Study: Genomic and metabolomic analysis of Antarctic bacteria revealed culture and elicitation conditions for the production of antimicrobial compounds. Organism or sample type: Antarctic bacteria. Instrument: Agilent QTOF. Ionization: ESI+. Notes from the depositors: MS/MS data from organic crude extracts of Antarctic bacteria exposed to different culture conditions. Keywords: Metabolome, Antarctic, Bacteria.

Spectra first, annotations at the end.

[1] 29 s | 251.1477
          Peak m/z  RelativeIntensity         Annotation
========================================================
            51.938                 12
            54.030                 14
            56.049                 12           C3H6N+
            68.047                 10
            69.034                  9           C4H5O+
            69.071                 13            C5H9+
            70.066                 22           C4H8N+
            71.084                 10           C5H11+
            76.074                  9
            81.044                 30          C4H5N2+
            82.052                 68
            83.060                 66          C4H7N2+
            84.063                  9
            85.039                 13         C3H5N2O+
            93.044                 55          C5H5N2+
            95.061                 20          C5H7N2+
            95.955                  9
            97.080                  9
           107.058                  9
           110.071                100          C5H8N3+
           111.074                 23
           165.062                 10
[2] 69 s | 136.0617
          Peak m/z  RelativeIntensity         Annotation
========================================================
            67.028                  5 C3H3N2+ (C2H3N3 lost)
            91.053                 11
            92.023                  8 C4H2N3+ (CH4N2 lost)
            94.040                  9 C4H4N3+ (CH2N2 lost)
           109.049                  4
           119.034                100 C5H3N4+ (NH3 lost)
           120.037                 10
           136.061                 84 C5H6N5+ (precursor)
[3] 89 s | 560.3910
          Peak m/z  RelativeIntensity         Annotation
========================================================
            81.071                  1            C6H9+
            85.027                  1          C4H5O2+
            98.095                  8          C6H12N+
            99.030                  1
           101.022                  1          C4H5O3+
           126.123                  2
           162.111                  1        C7H16NO3+
           299.099                  1
           307.094                  1
           334.117                  1
           366.313                  1         C26H40N+
           380.335                  1
           398.338                  1        C27H44NO+
           451.656                  1
           533.300                  1
           560.396                100 C33H54NO6+ (precursor)

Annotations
1 (251.1477): Ion formula probably C12H19N4O2+. Class: Carboxylic acids and derivatives.
2 (136.0617): [M+H]+ of Adenine (C5H5N5); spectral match. Nc1nc[nH]c2ncnc1-2
3 (560.3910): Ion formula C33H54NO6+; adduct and structure open. Class: Steroids and steroid derivatives.
